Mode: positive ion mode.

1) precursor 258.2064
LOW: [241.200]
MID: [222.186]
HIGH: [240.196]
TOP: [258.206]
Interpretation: Likely formula C14H27NO3 ([M+H]+, ion C14H28NO3+). Confidence 0.94. Observed at 2.5 min.
Structure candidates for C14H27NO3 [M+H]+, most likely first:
  CC1NC(CCCCCCCC(=O)O)CCC1O 21%
  other 79%
Fragment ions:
  222.186 = C14H24NO+ (2 H2O lost)
  240.196 = C14H26NO2+ (H2O lost)
  258.206 = C14H28NO3+ (precursor)

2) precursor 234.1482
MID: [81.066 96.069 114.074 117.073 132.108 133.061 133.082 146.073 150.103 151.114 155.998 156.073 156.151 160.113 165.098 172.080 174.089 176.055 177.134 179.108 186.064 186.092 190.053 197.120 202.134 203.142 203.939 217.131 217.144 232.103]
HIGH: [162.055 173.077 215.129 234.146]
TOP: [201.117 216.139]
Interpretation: Composition C14H20NO2+; not identified further. Confidence 0.98. Observed at 3.1 min.
Fragment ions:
  162.055 = C9H8NO2+ (C5H12 lost)
  215.129 = C14H17NO+•
  216.139 = C14H18NO+ (H2O lost)
  234.146 = C14H20NO2+ (precursor)

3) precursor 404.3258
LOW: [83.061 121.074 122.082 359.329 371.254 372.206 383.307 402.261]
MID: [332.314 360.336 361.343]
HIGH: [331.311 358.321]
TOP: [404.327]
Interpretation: Likely formula C24H41N3O2 ([M+H]+, ion C24H42N3O2+). Class: Carboxylic acids and derivatives. Confidence 0.92. Observed at 6.4 min.
Structure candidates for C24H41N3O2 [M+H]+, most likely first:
  CCCCCCCCC=CCCCCCCCC1NC(C(=O)O)Cc2[nH]cnc21 (in silico) 20%
  other 80%
Fragment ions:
  83.061 = C4H7N2+
  331.311 = C22H39N2+ (C2H3NO2 lost)
  358.321 = C23H40N3+ (CH2O2 lost)
  360.336 = C23H42N3+ (CO2 lost)
  404.327 = C24H42N3O2+ (precursor)

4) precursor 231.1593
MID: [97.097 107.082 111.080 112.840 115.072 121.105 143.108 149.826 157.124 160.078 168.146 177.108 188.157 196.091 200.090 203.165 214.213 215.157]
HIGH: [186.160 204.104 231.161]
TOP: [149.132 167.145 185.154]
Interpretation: Likely formula C12H22O4 ([M+H]+, ion C12H23O4+). Confidence 0.91. Observed at 4.8 min.
Fragment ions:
  111.080 = C7H11O+
  149.132 = C11H17+ (CH6O4 lost)
  185.154 = C11H21O2+ (CH2O2 lost)
  203.165 = C11H23O3+ (CO lost)
  231.161 = C12H23O4+ (precursor)

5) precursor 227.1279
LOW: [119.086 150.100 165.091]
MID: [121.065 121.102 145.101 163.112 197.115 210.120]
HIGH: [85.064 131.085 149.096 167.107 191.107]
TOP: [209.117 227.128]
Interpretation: Formula C12H18O4, ion [M+H]+. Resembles 12-hydroxyjasmonic acid (O=C(O)CC1CCC(=O)C1CC=CCCO) but not peak for peak; possibly an isomer. Compound class: Fatty Acyls. Observed at 2.5 min.
Fragment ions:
  85.064 = C5H9O+
  119.086 = C9H11+
  131.085 = C10H11+ (C2H8O4 lost)
  145.101 = C11H13+ (CH6O4 lost)
  149.096 = C10H13O+ (C2H6O3 lost)
  163.112 = C11H15O+ (CH2O2 + H2O lost)
  165.091 = C10H13O2+ (C2H6O2 lost)
  167.107 = C10H15O2+ (C2H4O2 lost)
  191.107 = C12H15O2+ (2 H2O lost)
  209.117 = C12H17O3+ (H2O lost)
  227.128 = C12H19O4+ (precursor)

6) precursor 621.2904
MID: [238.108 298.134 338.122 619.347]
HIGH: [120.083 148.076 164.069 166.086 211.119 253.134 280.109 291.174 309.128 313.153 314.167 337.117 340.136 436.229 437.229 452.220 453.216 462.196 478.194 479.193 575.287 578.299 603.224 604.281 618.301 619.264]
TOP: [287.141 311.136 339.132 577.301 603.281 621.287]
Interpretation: Formula only (level 4): C32H35F3N8O2, [M+H]+. Observed at 3.9 min.
Fragment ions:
  148.076 = C9H10NO+
  166.086 = C9H12NO2+
  211.119 = C9H15N4O2+
  238.108 = C13H12N5+
  280.109 = C16H14N3O2+
  287.141 = C14H16FN6+
  298.134 = C20H16N3+
  436.229 = C25H28F2N5+
  478.194 = C25H24F2N6O2+•
  575.287 = C31H34F3N8+ (CH2O2 lost)
  577.301 = C31H36F3N8+ (CO2 lost)
  603.281 = C32H34F3N8O+ (H2O lost)
  621.287 = C32H36F3N8O2+ (precursor)

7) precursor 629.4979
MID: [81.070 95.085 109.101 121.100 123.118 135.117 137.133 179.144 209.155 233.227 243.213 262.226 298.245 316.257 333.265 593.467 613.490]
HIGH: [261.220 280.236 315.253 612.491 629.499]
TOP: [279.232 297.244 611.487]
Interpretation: Composition C36H69O8+; not identified further. Confidence 0.93. Observed at 6.1 min.
Fragment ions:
  81.070 = C6H9+
  95.085 = C7H11+
  109.101 = C8H13+
  135.117 = C10H15+
  137.133 = C10H17+
  179.144 = C12H19O+
  261.220 = C18H29O+
  279.232 = C18H31O2+
  315.253 = C18H35O4+
  333.265 = C18H37O5+
  611.487 = C36H67O7+ (H2O lost)
  629.499 = C36H69O8+ (precursor)

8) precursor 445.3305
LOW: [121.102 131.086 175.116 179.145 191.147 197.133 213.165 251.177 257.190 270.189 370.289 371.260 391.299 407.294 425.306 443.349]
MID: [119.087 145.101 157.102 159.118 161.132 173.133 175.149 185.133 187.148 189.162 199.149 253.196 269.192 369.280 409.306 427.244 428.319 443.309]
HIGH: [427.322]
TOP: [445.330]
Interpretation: Composition C28H45O4+; not identified further. Confidence 0.99. Observed at 5.4 min.
Fragment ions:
  121.102 = C9H13+
  131.086 = C10H11+
  145.101 = C11H13+
  157.102 = C12H13+
  161.132 = C12H17+
  173.133 = C13H17+
  175.149 = C13H19+
  185.133 = C14H17+
  187.148 = C14H19+
  197.133 = C15H17+
  199.149 = C15H19+
  253.196 = C19H25+
  257.190 = C18H25O+
  369.280 = C25H37O2+ (C3H8O2 lost)
  391.299 = C28H39O+ (3 H2O lost)
  427.322 = C28H43O3+ (H2O lost)
  445.330 = C28H45O4+ (precursor)

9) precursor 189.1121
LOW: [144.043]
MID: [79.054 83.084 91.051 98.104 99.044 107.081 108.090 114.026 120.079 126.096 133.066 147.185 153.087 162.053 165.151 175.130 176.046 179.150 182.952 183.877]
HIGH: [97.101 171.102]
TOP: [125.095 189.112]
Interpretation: Likely formula C9H16O4 ([M+H]+, ion C9H17O4+). Confidence 0.90. Observed at 3.2 min.
Structure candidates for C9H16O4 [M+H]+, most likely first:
  Azelaic acid, O=C(O)CCCCCCCC(=O)O 16%
  other 84%
Fragment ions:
  79.054 = C6H7+
  97.101 = C7H13+ (C2H4O4 lost)
  99.044 = C5H7O2+ (C4H10O2 lost)
  125.095 = C8H13O+ (CH2O2 + H2O lost)
  171.102 = C9H15O3+ (H2O lost)
  189.112 = C9H17O4+ (precursor)

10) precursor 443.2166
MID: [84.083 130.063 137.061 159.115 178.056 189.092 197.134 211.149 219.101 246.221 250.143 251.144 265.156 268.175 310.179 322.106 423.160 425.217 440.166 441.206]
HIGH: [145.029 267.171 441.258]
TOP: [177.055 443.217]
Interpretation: Composition C24H31N2O6+; not identified further. Confidence 0.96. Observed at 3.6 min.
Fragment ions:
  145.029 = C9H5O2+
  177.055 = C10H9O3+
  211.149 = C16H19+
  219.101 = C13H15O3+
  250.143 = C14H20NO3+
  267.171 = C14H23N2O3+
  310.179 = C20H24NO2+
  443.217 = C24H31N2O6+ (precursor)

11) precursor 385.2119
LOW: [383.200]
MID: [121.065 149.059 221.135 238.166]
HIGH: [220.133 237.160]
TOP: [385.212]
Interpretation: Composition C22H29N2O4+; not identified further. Confidence 0.99. Observed at 3.5 min.
Fragment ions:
  121.065 = C8H9O+
  149.059 = C9H9O2+
  220.133 = C13H18NO2+
  237.160 = C13H21N2O2+
  385.212 = C22H29N2O4+ (precursor)

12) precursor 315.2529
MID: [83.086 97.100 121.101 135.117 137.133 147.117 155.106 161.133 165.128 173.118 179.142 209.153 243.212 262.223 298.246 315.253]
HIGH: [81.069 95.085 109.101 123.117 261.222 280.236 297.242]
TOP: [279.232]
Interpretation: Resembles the [M+H-H2O]+ spectrum of 1beta,3alpha,7alpha-Trihydroxy-5beta-cholan-24-oic Acid (CC(CCC(=O)O)C1CCC2C3C(O)CC4CC(O)CC(O)C4(C)C3CCC12C, m/z 391.2843); the precursor differs by -C6H4. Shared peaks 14, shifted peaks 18. Ion formula C18H35O4+. The scaffold is a hypothesis. Observed at 6.1 min.
Fragment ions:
  81.069 = C6H9+
  83.086 = C6H11+
  95.085 = C7H11+
  109.101 = C8H13+
  121.101 = C9H13+
  123.117 = C9H15+
  135.117 = C10H15+
  137.133 = C10H17+
  147.117 = C11H15+
  161.133 = C12H17+
  243.212 = C18H27+ (H8O4 lost)
  261.222 = C18H29O+ (3 H2O lost)
  279.232 = C18H31O2+ (2 H2O lost)
  297.242 = C18H33O3+ (H2O lost)
  315.253 = C18H35O4+ (precursor)

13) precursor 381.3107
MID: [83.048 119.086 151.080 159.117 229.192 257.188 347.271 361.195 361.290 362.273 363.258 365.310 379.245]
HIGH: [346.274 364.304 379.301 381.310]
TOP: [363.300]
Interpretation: Composition C22H41N2O3+; not identified further. Confidence 0.94. Observed at 5.3 min.
Fragment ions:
  83.048 = C5H7O+
  119.086 = C9H11+
  159.117 = C12H15+
  229.192 = C12H25N2O2+
  346.274 = C22H36NO2+ (H2O + NH3 lost)
  363.300 = C22H39N2O2+ (H2O lost)
  381.310 = C22H41N2O3+ (precursor)

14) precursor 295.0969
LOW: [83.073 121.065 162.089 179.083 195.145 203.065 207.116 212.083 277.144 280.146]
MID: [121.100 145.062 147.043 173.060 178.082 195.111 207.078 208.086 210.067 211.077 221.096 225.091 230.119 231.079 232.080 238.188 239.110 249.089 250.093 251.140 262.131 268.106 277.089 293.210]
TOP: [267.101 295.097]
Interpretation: Composition C18H15O4+; not identified further. Confidence 0.96. Observed at 3.3 min.
Fragment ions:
  121.065 = C8H9O+
  173.060 = C11H9O2+
  210.067 = C14H10O2+•
  221.096 = C16H13O+ (C2H2O3 lost)
  225.091 = C15H13O2+ (C3H2O2 lost)
  267.101 = C17H15O3+ (CO lost)
  295.097 = C18H15O4+ (precursor)

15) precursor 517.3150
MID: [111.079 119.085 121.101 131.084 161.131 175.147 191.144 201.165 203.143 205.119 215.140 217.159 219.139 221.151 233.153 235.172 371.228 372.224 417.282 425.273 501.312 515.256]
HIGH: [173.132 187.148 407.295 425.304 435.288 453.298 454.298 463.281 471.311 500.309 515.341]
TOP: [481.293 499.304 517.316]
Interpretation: Likely formula C30H44O7 ([M+H]+, ion C30H45O7+). Confidence 0.91. Observed at 5.6 min.
Fragment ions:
  119.085 = C9H11+
  121.101 = C9H13+
  173.132 = C13H17+
  187.148 = C14H19+
  191.144 = C13H19O+
  201.165 = C15H21+
  203.143 = C14H19O+
  217.159 = C15H21O+
  233.153 = C15H21O2+
  407.295 = C28H39O2+
  425.304 = C28H41O3+ (C2H4O4 lost)
  435.288 = C29H39O3+ (CH6O4 lost)
  471.311 = C29H43O5+ (CH2O2 lost)
  481.293 = C30H41O5+ (2 H2O lost)
  499.304 = C30H43O6+ (H2O lost)
  517.316 = C30H45O7+ (precursor)

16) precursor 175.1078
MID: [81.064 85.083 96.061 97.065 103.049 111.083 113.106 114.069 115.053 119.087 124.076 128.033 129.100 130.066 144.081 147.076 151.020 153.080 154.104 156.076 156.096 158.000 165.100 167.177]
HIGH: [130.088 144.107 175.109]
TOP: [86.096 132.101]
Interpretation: Likely formula C7H14N2O3 ([M+H]+, ion C7H15N2O3+). Class: Carboxylic acids and derivatives. Confidence 0.97. Observed at 2.1 min.
Fragment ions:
  86.096 = C5H12N+ (C2H3NO3 lost)
  97.065 = C6H9O+ (CH6N2O2 lost)
  113.106 = C6H13N2+ (CH2O3 lost)
  132.101 = C6H14NO2+ (HNCO lost)
  147.076 = C5H11N2O3+ (C2H4 lost)
  175.109 = C7H15N2O3+ (precursor)

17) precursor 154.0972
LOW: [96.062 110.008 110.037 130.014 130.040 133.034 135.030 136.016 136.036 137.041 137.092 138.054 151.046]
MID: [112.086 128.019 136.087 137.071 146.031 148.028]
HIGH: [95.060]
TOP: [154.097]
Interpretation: Likely formula C7H11N3O ([M+H]+, ion C7H12N3O+). Confidence 0.97. Observed at 0.3 min.
Structure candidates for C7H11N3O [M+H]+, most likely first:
  N-Acetylhistamine, CC(=O)NCCc1c[nH]cn1 36%
  other 64%
Fragment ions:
  95.060 = C5H7N2+ (C2H5NO lost)
  112.086 = C5H10N3+ (C2H2O lost)
  136.087 = C7H10N3+ (H2O lost)
  137.071 = C7H9N2O+ (NH3 lost)
  154.097 = C7H12N3O+ (precursor)

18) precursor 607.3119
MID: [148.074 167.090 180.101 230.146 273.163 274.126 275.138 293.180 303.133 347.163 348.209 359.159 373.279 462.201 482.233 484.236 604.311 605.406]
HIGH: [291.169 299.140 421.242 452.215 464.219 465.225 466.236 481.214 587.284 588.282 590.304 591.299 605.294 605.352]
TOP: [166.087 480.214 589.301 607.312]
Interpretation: Likely formula C33H42N4O7 ([M+H]+, ion C33H43N4O7+). Class: Tetrapyrroles and derivatives. Confidence 0.93. Observed at 4.9 min.
Fragment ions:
  166.087 = C9H12NO2+
  180.101 = C8H12N4O+•
  273.163 = C21H21+
  275.138 = C15H19N2O3+
  291.169 = C16H23N2O3+
  299.140 = C17H19N2O3+
  303.133 = C16H19N2O4+
  347.163 = C21H21N3O2+•
  348.209 = C24H28O2+•
  359.159 = C19H23N2O5+
  421.242 = C30H31NO+•
  462.201 = C26H28N3O5+
  464.219 = C26H30N3O5+
  465.225 = C26H31N3O5+•
  466.236 = C31H32NO3+
  480.214 = C26H30N3O6+
  481.214 = C30H29N2O4+
  482.233 = C31H32NO4+
  484.236 = C30H32N2O4+•
  589.301 = C33H41N4O6+ (H2O lost)
  607.312 = C33H43N4O7+ (precursor)

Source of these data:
Sample origin: Mus musculus
Mass spectrometer: maXis
Preparation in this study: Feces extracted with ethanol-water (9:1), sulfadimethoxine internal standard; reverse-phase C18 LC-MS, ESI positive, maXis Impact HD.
Material: feces
Strain: FVB
Antibiotics: none
Method: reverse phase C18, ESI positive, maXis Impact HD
Time: 4 months
Health: no IgA
Extract: ethanol-water (9:1)
Treatment: normal chow diet
Project: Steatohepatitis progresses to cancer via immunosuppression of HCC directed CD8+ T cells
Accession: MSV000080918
